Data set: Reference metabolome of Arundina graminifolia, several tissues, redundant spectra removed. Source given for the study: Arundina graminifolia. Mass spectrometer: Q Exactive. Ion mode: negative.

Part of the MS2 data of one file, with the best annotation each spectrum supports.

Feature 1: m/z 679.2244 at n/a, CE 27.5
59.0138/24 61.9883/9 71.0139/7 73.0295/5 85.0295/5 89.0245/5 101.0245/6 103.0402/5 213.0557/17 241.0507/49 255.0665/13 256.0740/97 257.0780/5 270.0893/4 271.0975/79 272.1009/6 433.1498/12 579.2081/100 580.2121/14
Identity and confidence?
C32H39O16-; most likely C32H40O16 as [M-H]-. No structure assigned. Confidence 0.91.
Annotated peaks: 579.2081 C28H35O13-; 271.0975 C16H15O4-; 256.0740 C15H12O4-•; 255.0665 C15H11O4-; 241.0507 C14H9O4-; 213.0557 C13H9O3-; 103.0402 C4H7O3-; 101.0245 C4H5O3-; 89.0245 C3H5O3-; 85.0295 C4H5O2-; 73.0295 C3H5O2-; 71.0139 C3H3O2-; 59.0138 C2H3O2-

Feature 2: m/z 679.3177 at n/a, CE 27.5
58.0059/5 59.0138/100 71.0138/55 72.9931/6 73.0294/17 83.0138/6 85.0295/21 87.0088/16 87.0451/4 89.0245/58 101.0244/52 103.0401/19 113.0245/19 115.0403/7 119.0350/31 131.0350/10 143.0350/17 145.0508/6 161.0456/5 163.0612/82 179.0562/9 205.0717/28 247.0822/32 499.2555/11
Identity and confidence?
Composition C31H51O16-; not identified further. Confidence 0.92.
Annotated peaks: 499.2555 C25H39O10-; 247.0822 C10H15O7-; 205.0717 C8H13O6-; 179.0562 C6H11O6-; 163.0612 C6H11O5-; 161.0456 C6H9O5-; 145.0508 C6H9O4-; 143.0350 C6H7O4-; 131.0350 C5H7O4-; 119.0350 C4H7O4-; 115.0403 C5H7O3-; 113.0245 C5H5O3-; 103.0401 C4H7O3-; 101.0244 C4H5O3-; 89.0245 C3H5O3-; 87.0451 C4H7O2-; 87.0088 C3H3O3-; 85.0295 C4H5O2-; 83.0138 C4H3O2-; 73.0294 C3H5O2-; 72.9931 C2HO3-; 71.0138 C3H3O2-; 59.0138 C2H3O2-

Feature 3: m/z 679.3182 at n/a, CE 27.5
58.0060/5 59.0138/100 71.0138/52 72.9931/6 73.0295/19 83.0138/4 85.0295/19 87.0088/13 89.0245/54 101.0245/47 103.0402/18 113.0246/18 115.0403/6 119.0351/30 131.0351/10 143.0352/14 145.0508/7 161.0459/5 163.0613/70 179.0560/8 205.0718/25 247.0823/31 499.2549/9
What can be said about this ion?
Composition C31H51O16-; not identified further. Confidence 0.92.
Annotated peaks: 499.2549 C25H39O10-; 247.0823 C10H15O7-; 205.0718 C8H13O6-; 179.0560 C6H11O6-; 163.0613 C6H11O5-; 161.0459 C6H9O5-; 145.0508 C6H9O4-; 143.0352 C6H7O4-; 131.0351 C5H7O4-; 119.0351 C4H7O4-; 115.0403 C5H7O3-; 113.0246 C5H5O3-; 103.0402 C4H7O3-; 101.0245 C4H5O3-; 89.0245 C3H5O3-; 87.0088 C3H3O3-; 85.0295 C4H5O2-; 83.0138 C4H3O2-; 73.0295 C3H5O2-; 72.9931 C2HO3-; 71.0138 C3H3O2-; 59.0138 C2H3O2-

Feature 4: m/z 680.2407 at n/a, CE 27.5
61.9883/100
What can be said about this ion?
Formula only (level 4): ion C28H42NO18-; adduct uncertain.

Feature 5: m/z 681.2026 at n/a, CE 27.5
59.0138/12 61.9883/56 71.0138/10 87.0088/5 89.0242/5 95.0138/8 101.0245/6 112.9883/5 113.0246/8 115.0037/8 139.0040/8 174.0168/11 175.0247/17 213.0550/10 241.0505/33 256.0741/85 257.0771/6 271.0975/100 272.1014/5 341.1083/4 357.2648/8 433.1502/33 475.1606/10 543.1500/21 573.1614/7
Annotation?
Composition C31H37O17-; not identified further. Confidence 0.96.
Annotated peaks: 573.1614 C28H29O13-; 433.1502 C22H25O9-; 271.0975 C16H15O4-; 256.0741 C15H12O4-•; 241.0505 C14H9O4-; 175.0247 C6H7O6-; 174.0168 C6H6O6-•; 115.0037 C4H3O4-; 113.0246 C5H5O3-; 112.9883 C4HO4-; 101.0245 C4H5O3-; 95.0138 C5H3O2-; 89.0242 C3H5O3-; 87.0088 C3H3O3-; 71.0138 C3H3O2-; 59.0138 C2H3O2-

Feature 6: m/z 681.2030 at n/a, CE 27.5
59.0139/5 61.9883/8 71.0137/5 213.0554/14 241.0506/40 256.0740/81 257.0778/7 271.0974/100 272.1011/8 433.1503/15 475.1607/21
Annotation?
C31H37O17-; most likely C31H38O17 as [M-H]-. No structure assigned. Confidence 0.96.
Annotated peaks: 433.1503 C22H25O9-; 271.0974 C16H15O4-; 256.0740 C15H12O4-•; 241.0506 C14H9O4-; 213.0554 C13H9O3-; 71.0137 C3H3O2-; 59.0139 C2H3O2-

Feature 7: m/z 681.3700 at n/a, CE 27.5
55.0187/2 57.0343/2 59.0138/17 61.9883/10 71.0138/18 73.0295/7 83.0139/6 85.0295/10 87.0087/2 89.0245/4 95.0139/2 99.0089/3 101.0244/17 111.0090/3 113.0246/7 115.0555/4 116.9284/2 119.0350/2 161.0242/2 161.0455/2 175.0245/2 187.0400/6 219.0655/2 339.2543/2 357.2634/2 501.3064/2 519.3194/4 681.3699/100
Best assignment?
Composition C32H57O15-; not identified further. Confidence 0.97.
Annotated peaks: 681.3699 C32H57O15- precursor; 519.3194 C26H47O10-; 339.2543 C20H35O4-; 187.0400 C11H7O3-; 175.0245 C6H7O6-; 161.0455 C6H9O5-; 161.0242 C9H5O3-; 119.0350 C4H7O4-; 115.0555 C9H7-; 113.0246 C5H5O3-; 111.0090 C5H3O3-; 101.0244 C4H5O3-; 99.0089 C4H3O3-; 95.0139 C5H3O2-; 89.0245 C3H5O3-; 87.0087 C3H3O3-; 85.0295 C4H5O2-; 83.0139 C4H3O2-; 73.0295 C3H5O2-; 71.0138 C3H3O2-; 59.0138 C2H3O2-; 57.0343 C3H5O-; 55.0187 C3H3O-

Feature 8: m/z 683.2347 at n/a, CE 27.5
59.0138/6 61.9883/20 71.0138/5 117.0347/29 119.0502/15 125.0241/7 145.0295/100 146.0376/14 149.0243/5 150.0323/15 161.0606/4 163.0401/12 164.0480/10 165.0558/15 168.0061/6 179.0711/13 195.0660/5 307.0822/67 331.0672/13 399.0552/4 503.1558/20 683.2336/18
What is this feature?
Composition C35H39O14-; not identified further. Confidence 1.00.
Annotated peaks: 683.2336 C35H39O14- precursor; 503.1558 C25H27O11-; 331.0672 C13H15O10-; 307.0822 C15H15O7-; 195.0660 C10H11O4-; 179.0711 C10H11O3-; 165.0558 C9H9O3-; 164.0480 C9H8O3-•; 163.0401 C9H7O3-; 161.0606 C10H9O2-; 150.0323 C8H6O3-•; 149.0243 C8H5O3-; 146.0376 C9H6O2-•; 145.0295 C9H5O2-; 125.0241 C6H5O3-; 119.0502 C8H7O-; 117.0347 C8H5O-; 71.0138 C3H3O2-; 59.0138 C2H3O2-

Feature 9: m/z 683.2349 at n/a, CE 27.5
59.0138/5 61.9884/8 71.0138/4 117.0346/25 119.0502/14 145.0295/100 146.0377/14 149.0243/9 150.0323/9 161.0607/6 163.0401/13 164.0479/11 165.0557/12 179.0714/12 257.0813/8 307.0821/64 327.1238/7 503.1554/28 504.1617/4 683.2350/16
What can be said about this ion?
C35H39O14-; most likely C35H40O14 as [M-H]-. No structure assigned. Confidence 1.00.
Annotated peaks: 683.2350 C35H39O14- precursor; 327.1238 C19H19O5-; 179.0714 C10H11O3-; 165.0557 C9H9O3-; 164.0479 C9H8O3-•; 163.0401 C9H7O3-; 161.0607 C10H9O2-; 149.0243 C8H5O3-; 146.0377 C9H6O2-•; 145.0295 C9H5O2-; 119.0502 C8H7O-; 117.0346 C8H5O-; 71.0138 C3H3O2-; 59.0138 C2H3O2-

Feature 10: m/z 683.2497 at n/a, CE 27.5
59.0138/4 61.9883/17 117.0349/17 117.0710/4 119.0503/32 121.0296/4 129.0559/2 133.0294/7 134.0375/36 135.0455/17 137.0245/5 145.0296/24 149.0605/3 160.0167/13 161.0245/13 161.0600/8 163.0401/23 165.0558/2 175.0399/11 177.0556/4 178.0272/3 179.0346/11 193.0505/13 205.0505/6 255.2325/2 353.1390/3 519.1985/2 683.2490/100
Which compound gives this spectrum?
Composition C39H39O11-; not identified further. Confidence 1.00.
Annotated peaks: 683.2490 C39H39O11- precursor; 519.1985 C37H27O3-; 205.0505 C11H9O4-; 193.0505 C10H9O4-; 179.0346 C9H7O4-; 177.0556 C10H9O3-; 175.0399 C10H7O3-; 165.0558 C9H9O3-; 163.0401 C9H7O3-; 161.0245 C9H5O3-; 149.0605 C9H9O2-; 145.0296 C9H5O2-; 137.0245 C7H5O3-; 135.0455 C8H7O2-; 134.0375 C8H6O2-•; 133.0294 C8H5O2-; 129.0559 C6H9O3-; 121.0296 C7H5O2-; 119.0503 C8H7O-; 117.0710 C9H9-; 117.0349 C8H5O-; 59.0138 C2H3O2-

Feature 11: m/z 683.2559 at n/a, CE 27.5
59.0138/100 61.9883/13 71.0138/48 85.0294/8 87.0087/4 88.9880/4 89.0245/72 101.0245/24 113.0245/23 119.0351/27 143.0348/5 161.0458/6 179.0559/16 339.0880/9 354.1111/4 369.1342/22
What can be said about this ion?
Composition C32H43O16-; not identified further. Confidence 1.00.
Annotated peaks: 369.1342 C21H21O6-; 339.0880 C19H15O6-; 179.0559 C6H11O6-; 161.0458 C6H9O5-; 143.0348 C6H7O4-; 119.0351 C4H7O4-; 113.0245 C5H5O3-; 101.0245 C4H5O3-; 89.0245 C3H5O3-; 88.9880 C2HO4-; 87.0087 C3H3O3-; 85.0294 C4H5O2-; 71.0138 C3H3O2-; 59.0138 C2H3O2-

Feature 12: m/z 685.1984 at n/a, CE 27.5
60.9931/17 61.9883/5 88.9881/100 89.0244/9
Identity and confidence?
Composition C30H37O18-; not identified further. Confidence 0.92.
Annotated peaks: 89.0244 C3H5O3-; 88.9881 C2HO4-; 60.9931 CHO3-

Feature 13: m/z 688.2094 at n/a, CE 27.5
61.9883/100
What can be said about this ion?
Formula only (level 4): ion C29H38NO18-; adduct uncertain.

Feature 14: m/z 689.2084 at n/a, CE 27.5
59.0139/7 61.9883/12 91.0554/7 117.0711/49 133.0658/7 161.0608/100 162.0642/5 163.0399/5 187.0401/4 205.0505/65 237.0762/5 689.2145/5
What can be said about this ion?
Composition C33H37O16-; not identified further. Confidence 0.96.
Annotated peaks: 689.2145 C33H37O16- precursor; 205.0505 C11H9O4-; 187.0401 C11H7O3-; 163.0399 C9H7O3-; 161.0608 C10H9O2-; 133.0658 C9H9O-; 117.0711 C9H9-; 91.0554 C7H7-; 59.0139 C2H3O2-

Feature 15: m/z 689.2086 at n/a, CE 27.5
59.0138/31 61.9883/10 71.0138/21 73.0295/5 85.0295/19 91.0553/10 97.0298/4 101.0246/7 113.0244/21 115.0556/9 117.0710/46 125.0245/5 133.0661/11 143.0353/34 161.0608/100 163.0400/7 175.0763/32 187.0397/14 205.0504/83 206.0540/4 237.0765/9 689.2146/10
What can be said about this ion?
Composition C33H37O16-; not identified further. Confidence 0.96.
Annotated peaks: 689.2146 C33H37O16- precursor; 205.0504 C11H9O4-; 187.0397 C11H7O3-; 175.0763 C11H11O2-; 163.0400 C9H7O3-; 161.0608 C10H9O2-; 143.0353 C6H7O4-; 133.0661 C9H9O-; 125.0245 C6H5O3-; 117.0710 C9H9-; 115.0556 C9H7-; 113.0244 C5H5O3-; 101.0246 C4H5O3-; 97.0298 C5H5O2-; 91.0553 C7H7-; 85.0295 C4H5O2-; 73.0295 C3H5O2-; 71.0138 C3H3O2-; 59.0138 C2H3O2-

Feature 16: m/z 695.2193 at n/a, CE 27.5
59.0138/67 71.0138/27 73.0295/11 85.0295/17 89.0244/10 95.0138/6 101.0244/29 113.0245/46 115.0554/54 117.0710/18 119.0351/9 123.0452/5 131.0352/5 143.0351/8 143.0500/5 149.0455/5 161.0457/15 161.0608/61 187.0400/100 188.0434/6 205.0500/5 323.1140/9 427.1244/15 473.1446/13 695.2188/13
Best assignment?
C32H39O17-; most likely C32H40O17 as [M-H]-. No structure assigned. Confidence 0.79.
Annotated peaks: 695.2188 C32H39O17- precursor; 427.1244 C19H23O11-; 323.1140 C16H19O7-; 187.0400 C11H7O3-; 161.0608 C10H9O2-; 161.0457 C6H9O5-; 149.0455 C5H9O5-; 143.0500 C10H7O-; 143.0351 C6H7O4-; 131.0352 C5H7O4-; 123.0452 C7H7O2-; 119.0351 C4H7O4-; 117.0710 C9H9-; 115.0554 C9H7-; 113.0245 C5H5O3-; 101.0244 C4H5O3-; 95.0138 C5H3O2-; 89.0244 C3H5O3-; 85.0295 C4H5O2-; 73.0295 C3H5O2-; 71.0138 C3H3O2-; 59.0138 C2H3O2-

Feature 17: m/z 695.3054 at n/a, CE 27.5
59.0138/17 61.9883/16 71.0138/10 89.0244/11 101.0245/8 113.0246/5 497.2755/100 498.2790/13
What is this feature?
Composition C32H52ClO14-; not identified further. Class: Prenol lipids. Confidence 0.98.
Annotated peaks: 497.2755 C26H41O9-; 113.0246 C5H5O3-; 101.0245 C4H5O3-; 89.0244 C3H5O3-; 71.0138 C3H3O2-; 59.0138 C2H3O2-

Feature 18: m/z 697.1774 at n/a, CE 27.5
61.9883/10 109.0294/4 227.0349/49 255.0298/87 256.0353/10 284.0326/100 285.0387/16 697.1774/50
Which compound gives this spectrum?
Composition C34H33O16-; not identified further. Confidence 0.96.
Annotated peaks: 697.1774 C34H33O16- precursor; 284.0326 C15H8O6-•; 227.0349 C13H7O4-; 109.0294 C6H5O2-

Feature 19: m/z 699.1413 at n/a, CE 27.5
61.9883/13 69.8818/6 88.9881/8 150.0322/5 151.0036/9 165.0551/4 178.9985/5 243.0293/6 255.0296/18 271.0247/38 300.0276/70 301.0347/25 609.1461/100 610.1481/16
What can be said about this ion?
Composition C29H31O20-; not identified further. Confidence 0.92.
Annotated peaks: 609.1461 C27H29O16- (loss of C2H2O4); 300.0276 C15H8O7-•; 88.9881 C2HO4-

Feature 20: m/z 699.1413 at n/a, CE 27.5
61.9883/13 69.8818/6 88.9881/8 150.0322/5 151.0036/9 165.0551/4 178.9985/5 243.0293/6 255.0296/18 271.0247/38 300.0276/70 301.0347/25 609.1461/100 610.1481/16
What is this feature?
Composition C29H31O20-; not identified further. Confidence 0.92.
Annotated peaks: 609.1461 C27H29O16- (loss of C2H2O4); 300.0276 C15H8O7-•; 88.9881 C2HO4-
